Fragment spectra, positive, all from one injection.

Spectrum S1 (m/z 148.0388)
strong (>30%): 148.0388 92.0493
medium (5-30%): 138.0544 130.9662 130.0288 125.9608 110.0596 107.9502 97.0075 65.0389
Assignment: The ion is C8H6NO2+. RT = 99 s.
Peaks: 65.0389 C5H5+ (C3HNO2 lost); 92.0493 C6H6N+ (C2O2 lost); 148.0388 C8H6NO2+ (precursor)
Candidates for C8H7NO3 [M+H-H2O]+, with the chance of each: 24% Formylanthranilic acid, O=CNc1ccccc1C(=O)O; 3% Isatinic acid, Nc1ccccc1C(=O)C(=O)O; 73% not listed

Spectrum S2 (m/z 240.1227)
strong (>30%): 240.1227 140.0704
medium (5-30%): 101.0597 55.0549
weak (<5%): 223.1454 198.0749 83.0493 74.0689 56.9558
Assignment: The ion is C12H18NO4+. RT = 63 s.
Peaks: 55.0549 C4H7+; 83.0493 C5H7O+; 101.0597 C5H9O2+; 140.0704 C7H10NO2+; 240.1227 C12H18NO4+ (precursor)
Candidates for C12H17NO4 [M+H]+, with the chance of each: 17% CCc1c(O)c(=O)ccn1CCCCC(=O)O (in silico); 83% not listed

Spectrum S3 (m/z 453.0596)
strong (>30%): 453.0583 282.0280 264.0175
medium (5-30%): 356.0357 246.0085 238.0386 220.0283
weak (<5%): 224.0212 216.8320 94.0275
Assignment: Unknown. RT = 98 s

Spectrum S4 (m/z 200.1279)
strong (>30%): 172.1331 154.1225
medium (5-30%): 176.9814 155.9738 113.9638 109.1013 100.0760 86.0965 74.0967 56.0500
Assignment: The ion is C10H18NO3+. Likely class: Carboxylic acids and derivatives. RT = 65 s.
Peaks: 56.0500 C3H6N+; 74.0967 C4H12N+; 86.0965 C5H12N+; 100.0760 C5H10NO+; 109.1013 C8H13+ (C2H5NO3 lost); 154.1225 C9H16NO+ (CH2O2 lost); 172.1331 C9H18NO2+ (CO lost)

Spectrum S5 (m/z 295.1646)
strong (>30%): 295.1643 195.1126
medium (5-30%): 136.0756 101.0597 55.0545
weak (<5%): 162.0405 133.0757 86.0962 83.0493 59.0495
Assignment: The ion is C15H23N2O4+. RT = 120 s.
Peaks: 55.0545 C4H7+; 59.0495 C3H7O+; 83.0493 C5H7O+; 86.0962 C5H12N+; 101.0597 C5H9O2+; 133.0757 C8H9N2+; 136.0756 C8H10NO+; 195.1126 C10H15N2O2+; 295.1643 C15H23N2O4+ (precursor)

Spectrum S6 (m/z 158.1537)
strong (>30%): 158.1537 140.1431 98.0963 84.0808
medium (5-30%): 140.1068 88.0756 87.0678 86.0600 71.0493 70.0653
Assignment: C9H20NO+; most likely C9H19NO as [M+H]+. No structure assigned. RT = 53 s.
Peaks: 70.0653 C4H8N+ (C5H12O lost); 71.0493 C4H7O+ (C5H13N lost); 84.0808 C5H10N+ (C4H10O lost); 86.0600 C4H8NO+ (C5H12 lost); 88.0756 C4H10NO+ (C5H10 lost); 98.0963 C6H12N+ (C3H8O lost); 140.1431 C9H18N+ (H2O lost); 158.1537 C9H20NO+ (precursor)

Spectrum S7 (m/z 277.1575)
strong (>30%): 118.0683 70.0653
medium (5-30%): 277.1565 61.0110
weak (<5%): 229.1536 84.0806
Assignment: C12H25N2O3S+; most likely C12H24N2O3S as [M+H]+. No structure assigned. Likely class: Carboxylic acids and derivatives. RT = 126 s.
Peaks: 61.0110 C2H5S+; 70.0653 C4H8N+; 118.0683 C5H12NS+; 277.1565 C12H25N2O3S+ (precursor)

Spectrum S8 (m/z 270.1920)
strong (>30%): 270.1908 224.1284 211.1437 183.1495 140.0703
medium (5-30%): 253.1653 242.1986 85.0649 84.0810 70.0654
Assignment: C12H24N5O2+; most likely C12H23N5O2 as [M+H]+. No structure assigned. Likely class: Carboxylic acids and derivatives. RT = 42 s.
Peaks: 70.0654 C4H8N+; 84.0810 C5H10N+; 85.0649 C5H9O+; 140.0703 C7H10NO2+; 183.1495 C10H19N2O+ (C2H5N3O lost); 211.1437 C11H19N2O2+ (CH5N3 lost); 253.1653 C12H21N4O2+ (NH3 lost); 270.1908 C12H24N5O2+ (precursor)
Candidates for C12H23N5O2 [M+H]+, with the chance of each: 45% cyclo(L-Leu-Arg), CC(C)CC1NC(=O)C(CCCNC(=N)N)NC1=O; 4% CCC(C)C1NC(=O)C(CCCNC(=N)N)NC1=O (in silico); 51% not listed

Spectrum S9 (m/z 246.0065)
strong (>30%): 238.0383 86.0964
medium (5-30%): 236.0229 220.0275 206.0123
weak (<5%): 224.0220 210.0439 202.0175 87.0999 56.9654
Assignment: No annotation. RT = 103 s

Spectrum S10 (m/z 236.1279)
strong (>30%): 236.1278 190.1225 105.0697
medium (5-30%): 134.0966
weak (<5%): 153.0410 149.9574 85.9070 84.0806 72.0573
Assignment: C13H18NO3+; most likely C13H17NO3 as [M+H]+. No structure assigned. RT = 70 s.
Peaks: 105.0697 C8H9+; 134.0966 C9H12N+; 190.1225 C12H16NO+ (CH2O2 lost); 236.1278 C13H18NO3+ (precursor)

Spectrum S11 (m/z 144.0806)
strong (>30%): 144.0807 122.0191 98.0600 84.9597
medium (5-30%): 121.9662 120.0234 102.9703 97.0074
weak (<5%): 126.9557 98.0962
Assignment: Not annotated. RT = 58 s

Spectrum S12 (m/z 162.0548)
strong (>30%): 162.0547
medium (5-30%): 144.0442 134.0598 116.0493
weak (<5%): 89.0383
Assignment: C9H8NO2+; most likely C9H7NO2 as [M+H]+. No structure assigned. Likely class: Quinolines and derivatives. RT = 96 s.
Peaks: 89.0383 C7H5+ (C2H3NO2 lost); 116.0493 C8H6N+ (CH2O2 lost); 134.0598 C8H8NO+ (CO lost); 144.0442 C9H6NO+ (H2O lost); 162.0547 C9H8NO2+ (precursor)

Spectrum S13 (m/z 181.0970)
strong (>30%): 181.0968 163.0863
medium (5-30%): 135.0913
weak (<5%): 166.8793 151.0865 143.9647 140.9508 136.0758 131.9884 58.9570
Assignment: The ion is C9H13N2O2+. RT = 128 s.
Peaks: 135.0913 C8H11N2+ (CH2O2 lost); 136.0758 C8H10NO+ (CH3NO lost); 151.0865 C8H11N2O+ (CH2O lost); 163.0863 C9H11N2O+ (H2O lost); 181.0968 C9H13N2O2+ (precursor)

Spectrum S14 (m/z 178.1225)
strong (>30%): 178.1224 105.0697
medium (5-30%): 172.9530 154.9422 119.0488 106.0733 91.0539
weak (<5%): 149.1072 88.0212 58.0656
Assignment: The ion is C11H16NO+. RT = 61 s.
Peaks: 58.0656 C3H8N+; 91.0539 C7H7+ (C4H9NO lost); 105.0697 C8H9+ (C3H7NO lost); 119.0488 C8H7O+ (C3H9N lost); 178.1224 C11H16NO+ (precursor)

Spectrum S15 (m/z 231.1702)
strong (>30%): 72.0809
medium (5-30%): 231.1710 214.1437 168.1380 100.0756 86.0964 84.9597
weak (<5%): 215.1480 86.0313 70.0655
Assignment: C11H23N2O3+; most likely C11H22N2O3 as [M+H]+. No structure assigned. RT = 73 s.
Peaks: 70.0655 C4H8N+; 72.0809 C4H10N+; 86.0964 C5H12N+; 100.0756 C5H10NO+; 168.1380 C10H18NO+ (CH5NO2 lost); 214.1437 C11H20NO3+ (NH3 lost); 231.1710 C11H23N2O3+ (precursor)
Candidates for C11H22N2O3 [M+H]+, with the chance of each: 15% Valylleucine, CC(C)CC(NC(=O)C(N)C(C)C)C(=O)O; 9% ValylIsoleucine, CCC(C)C(NC(=O)C(N)C(C)C)C(=O)O; 76% not listed

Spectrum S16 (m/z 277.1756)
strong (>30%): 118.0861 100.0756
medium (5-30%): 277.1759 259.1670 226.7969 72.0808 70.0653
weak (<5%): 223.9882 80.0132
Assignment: C12H25N2O5+; most likely C12H24N2O5 as [M+H]+. No structure assigned. Likely class: Carboxylic acids and derivatives. RT = 43 s.
Peaks: 70.0653 C4H8N+; 72.0808 C4H10N+; 80.0132 C4H2NO+; 100.0756 C5H10NO+; 118.0861 C5H12NO2+; 277.1759 C12H25N2O5+ (precursor)

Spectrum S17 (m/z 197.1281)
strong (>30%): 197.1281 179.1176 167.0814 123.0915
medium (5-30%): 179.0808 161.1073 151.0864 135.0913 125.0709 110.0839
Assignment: The ion is C10H17N2O2+. RT = 78 s.
Peaks: 123.0915 C7H11N2+ (C3H6O2 lost); 125.0709 C6H9N2O+ (C4H8O lost); 135.0913 C8H11N2+ (C2H6O2 lost); 151.0864 C8H11N2O+ (C2H6O lost); 161.1073 C10H13N2+ (2 H2O lost); 167.0814 C8H11N2O2+ (C2H6 lost); 179.1176 C10H15N2O+ (H2O lost); 197.1281 C10H17N2O2+ (precursor)

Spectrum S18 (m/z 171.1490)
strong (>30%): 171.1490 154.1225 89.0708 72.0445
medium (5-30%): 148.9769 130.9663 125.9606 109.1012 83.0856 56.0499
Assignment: C9H19N2O+; most likely C9H18N2O as [M+H]+. No structure assigned. RT = 69 s.
Peaks: 56.0499 C3H6N+; 72.0445 C3H6NO+ (C6H13N lost); 83.0856 C6H11+ (C3H8N2O lost); 89.0708 C3H9N2O+ (C6H10 lost); 109.1012 C8H13+ (CH6N2O lost); 154.1225 C9H16NO+ (NH3 lost); 171.1490 C9H19N2O+ (precursor)

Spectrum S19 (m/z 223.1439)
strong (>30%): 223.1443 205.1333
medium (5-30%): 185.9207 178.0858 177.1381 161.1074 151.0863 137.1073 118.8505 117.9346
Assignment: The ion is C12H19N2O2+. RT = 117 s.
Peaks: 137.1073 C8H13N2+ (C4H6O2 lost); 151.0863 C8H11N2O+ (C4H8O lost); 161.1074 C10H13N2+ (C2H6O2 lost); 177.1381 C11H17N2+ (CH2O2 lost); 178.0858 C10H12NO2+ (C2H7N lost); 205.1333 C12H17N2O+ (H2O lost); 223.1443 C12H19N2O2+ (precursor)

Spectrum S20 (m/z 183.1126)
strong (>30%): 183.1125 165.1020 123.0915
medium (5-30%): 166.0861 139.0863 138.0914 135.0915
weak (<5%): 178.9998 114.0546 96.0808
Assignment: The ion is C9H15N2O2+. RT = 70 s.
Peaks: 123.0915 C7H11N2+ (C2H4O2 lost); 135.0915 C8H11N2+ (CH4O2 lost); 138.0914 C8H12NO+ (CH3NO lost); 139.0863 C7H11N2O+ (C2H4O lost); 165.1020 C9H13N2O+ (H2O lost); 166.0861 C9H12NO2+ (NH3 lost); 183.1125 C9H15N2O2+ (precursor)

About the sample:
Sample origin: Mus musculus
Mass spectrometer: Q Exactive
Sample: treatment: BBS (control); time: surgery; latitude and longitude as deposited: 42.06 N, 87.67 W; strain: C57BL/6N; sleep: sleep deprivation; method: C18 reverse phase, positive mode, Q Exactive; extract: methanol-water (1:1); material: stool
Title: ONR Primary - Stool
